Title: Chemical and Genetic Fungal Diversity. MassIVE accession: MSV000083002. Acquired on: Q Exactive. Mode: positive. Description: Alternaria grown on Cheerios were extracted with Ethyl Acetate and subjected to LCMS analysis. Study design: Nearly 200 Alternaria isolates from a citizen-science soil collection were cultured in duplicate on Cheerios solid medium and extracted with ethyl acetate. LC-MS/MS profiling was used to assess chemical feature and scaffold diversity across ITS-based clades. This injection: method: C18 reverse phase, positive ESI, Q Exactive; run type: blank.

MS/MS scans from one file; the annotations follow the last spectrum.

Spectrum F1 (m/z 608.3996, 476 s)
(194.1172, 999)(C11H16NO2+) (453.3059, 776)(C23H41N4O5+) (481.3008, 538)(C24H41N4O6+) (114.0547, 463)(C5H8NO2+) (157.0968, 451)(C7H13N2O2+) (608.4009, 289)(precursor) (58.0653, 244)(C3H8N+) (100.1118, 184)(C6H14N+) (271.1643, 148)(C13H23N2O4+) (175.1075, 141)(C7H15N2O3+) (368.2549, 137)(C21H36O5+•) (212.1272, 133)(C11H18NO3+) (340.2215, 111)(C17H30N3O4+) (454.3078, 107) (86.0599, 106)(C4H8NO+) (213.1590, 78)(C11H21N2O2+) (255.1706, 73)(C13H23N2O3+) (482.3052, 71)
Spectrum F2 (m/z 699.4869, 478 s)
(210.1483, 999)(C12H20NO2+) (228.1589, 448)(C12H22NO3+) (100.1118, 376)(C6H14N+) (200.1641, 177)(C11H22NO2+) (328.2109, 111)(C17H30NO5+) (682.4610, 82)(C36H64N3O9+ loss of NH3) (211.1517, 68) (306.2783, 68) (555.3608, 42) (455.3104, 31)(C24H43N2O6+) (229.1621, 30) (168.1015, 27) (307.2819, 21)
Spectrum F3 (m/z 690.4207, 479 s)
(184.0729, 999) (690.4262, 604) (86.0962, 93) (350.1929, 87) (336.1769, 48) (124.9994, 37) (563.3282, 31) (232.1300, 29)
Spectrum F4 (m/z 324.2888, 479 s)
(62.0601, 999)(C2H8NO+) (282.2784, 901)(C18H36NO+ loss of C2H2O) (283.2819, 338) (83.0853, 227)(C6H11+) (97.1010, 223)(C7H13+) (69.0698, 221)(C5H9+) (95.0853, 205)(C7H11+) (81.0697, 193)(C6H9+) (324.2887, 171)(precursor) (247.2415, 142)(C18H31+ loss of C2H7NO2) (265.2520, 138)(C18H33O+ loss of C2H5NO) (57.0701, 128)(C4H9+) (109.1010, 120)(C8H13+) (111.1166, 114)(C8H15+) (67.0542, 110)(C5H7+) (135.1166, 107)(C10H15+) (71.0854, 104)(C5H11+) (121.1008, 92)(C9H13+)
Spectrum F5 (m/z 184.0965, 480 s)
(184.0962, 999)(precursor) (139.0750, 377)(C8H11O2+ loss of CH3NO) (125.0594, 300)(C7H9O2+ loss of C2H5NO) (167.0699, 245)(C9H11O3+ loss of NH3) (166.0856, 100)(C9H12NO2+ loss of H2O) (157.0856, 60)(C8H13O3+ loss of HCN) (81.0697, 52)(C6H9+) (121.1009, 44) (97.0646, 44)(C6H9O+ loss of C3H5NO2) (142.0860, 43)(C7H12NO2+ loss of C2H2O) (142.0494, 41)(C6H8NO3+ loss of C3H6) (121.0646, 38)(C8H9O+ loss of CH5NO2) (123.0438, 32)(C7H7O2+ loss of C2H7NO) (167.1060, 30) (93.0697, 29)(C7H9+ loss of C2H5NO3) (141.9831, 28) (111.0800, 28)(C7H11O+ loss of C2H3NO2) (111.0438, 27)(C6H7O2+ loss of C3H7NO)
Spectrum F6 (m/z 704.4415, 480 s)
(704.4426, 999)(precursor) (350.1926, 291) (184.0730, 247) (577.3435, 87)(C29H50N2NaO8+) (232.1302, 72)(C12H19NNaO2+) (210.1485, 39)(C12H20NO2+) (351.1950, 34) (477.2925, 31)(C24H42N2NaO6+) (135.0802, 24) (368.2023, 22)(C14H30N3O8+) (86.0963, 21) (250.1396, 21)(C9H20N3O5+) (100.1118, 20)(C6H14N+) (578.3485, 16) (182.1538, 8)(C11H20NO+) (124.9994, 8) (185.0764, 6)
Spectrum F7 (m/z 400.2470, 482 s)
(201.1633, 999)(C15H21+) (196.0965, 397)(C10H14NO3+) (400.2457, 366)(precursor) (145.1008, 293)(C11H13+) (105.0696, 232)(C8H9+) (382.2354, 205) (107.0853, 177)(C8H11+) (178.0858, 166)(C10H12NO2+) (159.1164, 148)(C12H15+) (84.0442, 134)(C4H6NO+) (81.0697, 117)(C6H9+) (188.0551, 116) (200.0914, 109) (182.0808, 100)(C9H12NO3+) (95.0853, 94)(C7H11+) (79.0540, 91)(C6H7+) (93.0696, 87)(C7H9+) (152.0338, 86)(C7H6NO3+)
Spectrum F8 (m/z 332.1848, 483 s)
(332.1847, 999)(precursor) (163.1477, 145)(C12H19+) (188.0550, 145) (304.1901, 141)(C18H26NO3+ loss of CO) (109.1009, 86)(C8H13+) (287.0551, 72) (152.0339, 69)(C7H6NO3+) (135.1166, 66)(C10H15+) (81.0698, 65)(C6H9+) (107.0852, 65)(C8H11+) (314.1741, 59)(C19H24NO3+ loss of H2O) (95.0853, 58)(C7H11+) (182.0443, 57)(C8H8NO4+) (149.1322, 53)(C11H17+) (170.0445, 49)(C7H8NO4+) (95.0491, 48)(C6H7O+) (93.0695, 45)(C7H9+) (292.0605, 45)
Spectrum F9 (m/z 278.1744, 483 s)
(278.1744, 999)(precursor) (140.0339, 141)(C6H6NO3+) (154.0495, 54)(C7H8NO3+) (208.0963, 35)(C11H14NO3+ loss of C5H10) (182.0809, 29)(C9H12NO3+ loss of C7H12) (97.1010, 22)(C7H13+) (168.0650, 13)(C8H10NO3+) (69.0698, 9)(C5H9+) (95.0853, 8)(C7H11+) (81.0697, 8)(C6H9+) (194.0809, 8)(C10H12NO3+ loss of C6H12) (67.0542, 7)(C5H7+) (180.0651, 7)(C9H10NO3+ loss of C7H14) (55.0544, 6)(C4H7+)
Spectrum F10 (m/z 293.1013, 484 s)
(257.0802, 999)(C15H13O4+ loss of 2 H2O) (275.0908, 356)(C15H15O5+ loss of H2O) (229.0854, 224)(C14H13O3+ loss of CH2O2 + H2O) (258.0838, 87) (201.0904, 70)(C13H13O2+ loss of C2H4O4) (239.0696, 69)(C15H11O3+ loss of 3 H2O) (213.0906, 51)(C14H13O2+ loss of CH4O4) (231.1012, 42)(C14H15O3+ loss of CH2O3) (293.1016, 41)(precursor) (211.0749, 39)(C14H11O2+ loss of CH6O4) (137.0595, 35) (109.0632, 31) (197.0594, 30)(C13H9O2+ loss of C2H8O4) (275.1998, 29) (95.0840, 28) (243.0641, 27) (247.0962, 27) (276.0938, 25)
Spectrum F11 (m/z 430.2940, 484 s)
(214.1068, 999)(C10H16NO4+) (412.2833, 833)(C26H38NO3+ loss of H2O) (170.1171, 288)(C9H16NO2+ (piece *c1c(O)c(C(C)CC)n(C)c1O)) (182.1171, 266)(C10H16NO2+) (394.2727, 180)(C26H36NO2+ loss of 2 H2O) (413.2866, 150) (430.2939, 130)(precursor) (358.2367, 124)(C22H32NO3+ (piece *C1C=CC2CC(C)CC(C)C2C1C(=O)c1c(O)c(C(C)CC)n(C)c1O)) (340.2262, 110)(C22H30NO2+ loss of C4H10O2) (161.1320, 98)(C12H17+) (196.0962, 76)(C10H14NO3+ (piece *C(=O)c1c(O)c(C(C)CC)n(C)c1O)) (316.2260, 74)(C20H30NO2+) (215.1104, 64) (163.1477, 58)(C12H19+) (196.1329, 58)(C11H18NO2+) (388.2834, 56)(C24H38NO3+ loss of C2H2O) (225.1632, 55)(C17H21+) (213.1632, 55)(C16H21+)
Spectrum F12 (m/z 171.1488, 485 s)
(171.1488, 999)(precursor) (89.0707, 643)(C3H9N2O+ loss of C6H10) (72.0443, 365)(C3H6NO+ loss of C6H13N) (83.0853, 110)(C6H11+ loss of C3H8N2O) (130.0497, 78) (57.0701, 59)(C4H9+) (100.1118, 58)(C6H14N+ loss of C3H5NO) (69.0698, 54)(C5H9+) (109.1011, 54)(C8H13+ loss of CH6N2O) (84.0442, 46)(C4H6NO+ loss of C5H13N) (153.0906, 45) (55.0545, 40)(C4H7+) (81.0697, 39)(C6H9+ loss of C3H10N2O) (111.0439, 34) (125.0594, 32) (135.1165, 31) (153.1270, 30) (107.0853, 29)(C8H11+ loss of CH8N2O)
Spectrum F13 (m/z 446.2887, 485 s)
(428.2782, 999)(C26H38NO4+ loss of H2O) (100.1119, 518)(C6H14N+) (243.1741, 302)(C17H23O+) (214.1068, 259)(C10H16NO4+) (374.2313, 258)(C22H32NO4+ loss of C4H8O) (69.0698, 249)(C5H9+) (161.1320, 201)(C12H17+) (212.0914, 185)(C10H14NO4+) (429.2823, 184) (147.1165, 169)(C11H15+) (171.1379, 168)(C10H19O2+) (171.1167, 157)(C13H15+) (273.1844, 132)(C18H25O2+) (109.1009, 122)(C8H13+) (400.2838, 117)(C25H38NO3+ loss of CH2O2) (301.1799, 106)(C19H25O3+) (189.1271, 103)(C13H17O+) (410.2689, 98)(C26H36NO3+ loss of 2 H2O)
Spectrum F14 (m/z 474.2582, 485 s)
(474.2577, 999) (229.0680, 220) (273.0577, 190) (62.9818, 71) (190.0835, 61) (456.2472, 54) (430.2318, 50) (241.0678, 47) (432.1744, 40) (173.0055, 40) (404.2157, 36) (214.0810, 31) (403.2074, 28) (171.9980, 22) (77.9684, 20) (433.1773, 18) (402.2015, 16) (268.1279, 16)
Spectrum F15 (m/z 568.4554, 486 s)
(368.3511, 999)(C23H46NO2+) (568.4553, 580)(precursor) (311.2935, 464)(C20H39O2+) (123.1165, 394)(C9H15+) (102.0911, 317)(C5H12NO+) (81.0697, 136)(C6H9+) (369.3542, 125) (84.0806, 60)(C5H10N+) (62.0601, 46)(C2H8NO+) (394.3665, 45)(C25H48NO2+) (312.2971, 44) (95.0853, 25) (328.3199, 24) (67.0542, 22) (128.1066, 21) (57.0701, 20)
Spectrum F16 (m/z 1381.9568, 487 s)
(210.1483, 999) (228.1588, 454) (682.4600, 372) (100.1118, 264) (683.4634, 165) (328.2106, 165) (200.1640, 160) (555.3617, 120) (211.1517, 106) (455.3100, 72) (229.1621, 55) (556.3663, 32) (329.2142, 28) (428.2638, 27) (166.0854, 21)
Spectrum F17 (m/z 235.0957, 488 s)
(235.0958, 999)(precursor) (217.0854, 813)(C13H13O3+ loss of H2O) (191.0698, 481)(C11H11O3+ loss of C2H4O) (189.0906, 293)(C12H13O2+ loss of CH2O2) (175.0749, 255)(C11H11O2+ loss of C2H4O2) (179.1062, 217)(C11H15O2+ loss of C2O2) (161.0956, 144)(C11H13O+ loss of C2H2O3) (57.0700, 143)(C4H9+) (185.0595, 130)(C12H9O2+ loss of CH6O2) (174.0672, 75) (218.0888, 65) (195.0652, 44)(C10H11O4+ loss of C3H4) (192.0735, 35) (175.1105, 32) (129.0695, 30) (119.0850, 29) (175.1471, 26) (105.0696, 26)
Spectrum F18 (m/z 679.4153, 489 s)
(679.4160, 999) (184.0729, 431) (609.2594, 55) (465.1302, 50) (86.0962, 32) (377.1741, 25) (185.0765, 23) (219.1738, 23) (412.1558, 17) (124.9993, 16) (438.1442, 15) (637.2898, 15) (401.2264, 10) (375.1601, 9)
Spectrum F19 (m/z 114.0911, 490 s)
(114.0911, 999)(precursor) (69.0335, 138)(C4H5O+ loss of C2H7N) (69.0699, 56)(C5H9+ loss of CH3NO) (96.0806, 42)(C6H10N+ loss of H2O) (79.0541, 41)(C6H7+ loss of H2O + NH3) (72.0807, 35)(C4H10N+ loss of C2H2O) (97.0645, 19)(C6H9O+ loss of NH3) (70.0368, 18) (67.0292, 13) (68.0495, 11)(C4H6N+ loss of C2H6O) (70.0651, 9)(C4H8N+ loss of C2H4O) (55.0544, 8)(C4H7+ loss of C2H5NO) (70.0288, 8)(C3H4NO+ loss of C3H8) (86.0597, 7)(C4H8NO+ loss of C2H4) (53.0024, 6)(C3HO+ loss of C3H11N) (86.0960, 6)(C5H12N+ loss of CO) (67.0542, 5) (73.0647, 5)
Spectrum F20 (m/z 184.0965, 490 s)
(184.0963, 999)(precursor) (139.0751, 379)(C8H11O2+ loss of CH3NO) (125.0595, 273)(C7H9O2+ loss of C2H5NO) (167.0699, 216)(C9H11O3+ loss of NH3) (166.0856, 102)(C9H12NO2+ loss of H2O) (157.0856, 58)(C8H13O3+ loss of HCN) (81.0697, 46)(C6H9+) (142.0495, 43)(C6H8NO3+ loss of C3H6) (142.0859, 42)(C7H12NO2+ loss of C2H2O) (97.0646, 41)(C6H9O+ loss of C3H5NO2) (121.1009, 38) (121.0645, 36)(C8H9O+ loss of CH5NO2) (141.9832, 33) (123.0438, 29)(C7H7O2+ loss of C2H7NO) (93.0697, 25)(C7H9+ loss of C2H5NO3) (111.0439, 25)(C6H7O2+ loss of C3H7NO) (167.1062, 25) (124.0756, 24)(C7H10NO+ loss of C2H4O2)

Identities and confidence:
F1 (608.3996): Ion C31H54N5O7+, likely [M+H]+ of C31H53N5O7; structure open. Likely class: Peptidomimetics.
Chance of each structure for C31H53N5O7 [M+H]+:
- CCC(C)C1NC(=O)C2CCCN2C(=O)C(C(C)CC)OC(=O)CCNC(=O)C(C)N(C)C(=O)C(C(C)CC)N(C)C1=O 7%
- CCC(C)C1N=C(O)C2CCCN2C(=O)C(CC(C)C)OC(=O)CCN=C(O)C(C)N(C)C(=O)C(C(C)CC)N(C)C1=O 6%
- not listed 87%
F2 (699.4869): Level 2: Enniatin A | C36H63N3O9 | [M+NH4]+ | CCC(C)C1C(=O)OC(C(C)C)C(=O)N(C)C(C(C)CC)C(=O)OC(C(C)C)C(=O)N(C)C(C(C)CC)C(=O)OC(C(C)C)C(=O)N1C Stereochemistry is not determined. Belongs to Organic acids and derivatives / Peptidomimetics.
F3 (690.4207): No confident match or formula.
F4 (324.2888): NAE 18:2, C20H37NO2, [M+H]+; N-acylethanolamine by its class-specific fragments.
F5 (184.0965): The ion is C9H14NO3+.
F6 (704.4415): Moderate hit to Enniatin A, CCC(C)C1C(=O)OC(C(C)C)C(=O)N(C)C(C(C)CC)C(=O)OC(C(C)C)C(=O)N(C)C(C(C)CC)C(=O)OC(C(C)C)C(=O)N1C; C36H63N3O9 as [M+Na]+. The formula is firmer than the structure. Compound class: Organic acids and derivatives > Peptidomimetics.
F7 (400.2470): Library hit: Altersetin; C24H33NO4; [M+H]+; OC(C)C1N=C(O)C(=C(O)C2(C)C(C=CC=CC)C=CC3CC(C)CCC32)C1=O. Ambiguous: CC=CC=CC1C=CC2CC(C)CCC2C1(C)C(=O)c1c(O)[nH]c(C(C)O)c1O fits too. Class: Organoheterocyclic compounds > Pyrrolines.
F8 (332.1848): The ion is C19H26NO4+.
F9 (278.1744): Ion C16H24NO3+, likely [M+H]+ of C16H23NO3; structure open.
Chance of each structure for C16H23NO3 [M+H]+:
- Cordypyridone B, C=CC1(C)CC(C)CC(C)C1c1c(O)ccn(O)c1=O 33%
- CC1CC(C)C2c3c(ccn(O)c3=O)OC(C)C2(C)C1 16%
- C=CCC1CC(C)CC(C)C1c1c(O)ccn(O)c1=O 12%
- Hypocrellutin A, CC1CC(C)C2c3c(ccn(O)c3=O)OC(C)(C1)C2C 10%
- not listed 29%
F10 (293.1013): [M+H]+ of C15H16O6. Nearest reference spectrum Altenuene, COc1cc(O)c2c(c1)C1=CC(O)C(O)CC1(C)OC2=O; the fit is partial, so an isomer is as likely. (Organoheterocyclic compounds > Benzopyrans)
F11 (430.2940): Level 2: C26H39NO4 | [M+H]+ | CCC(C)c1c(O)c(C(=O)C2C3C(C)CC(C)CC3C=CC2C2(C)OC2C)c(O)n1C
F12 (171.1488): Ion C9H19N2O+, likely [M+H]+ of C9H18N2O; structure open. Confidence 0.93.
Chance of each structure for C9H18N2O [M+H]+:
- 3-Cyclohexyl-1,1-dimethylurea, CN(C)C(=O)NC1CCCCC1 14%
- not listed 86%
F13 (446.2887): The ion is C26H40NO5+. Confidence 0.98.
F14 (474.2582): Unknown.
F15 (568.4554): Ion C33H62NO6+, likely [M+H]+ of C33H61NO6; structure open. Likely class: Fatty Acyls. Confidence 0.97.
Chance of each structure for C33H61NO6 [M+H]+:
- CCCCCCCCCCCCCCCCCC(=O)OCCN1C(C)(C)CC(OC(=O)CCC(=O)O)CC1(C)C (in silico) 22%
- not listed 78%
F16 (1381.9568): Not annotated.
F17 (235.0957): Ion C13H15O4+, likely [M+H]+ of C13H14O4; structure open.
F18 (679.4153): No confident match or formula.
F19 (114.0911): The ion is C6H12NO+. Confidence 1.00.
F20 (184.0965): Ion C9H14NO3+, likely [M+H]+ of C9H13NO3; structure open. Confidence 0.90.
Chance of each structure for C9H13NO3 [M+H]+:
- 3-Aipta, CC(=O)C1=C(O)C(C(C)C)NC1=O 15%
- not listed 85%
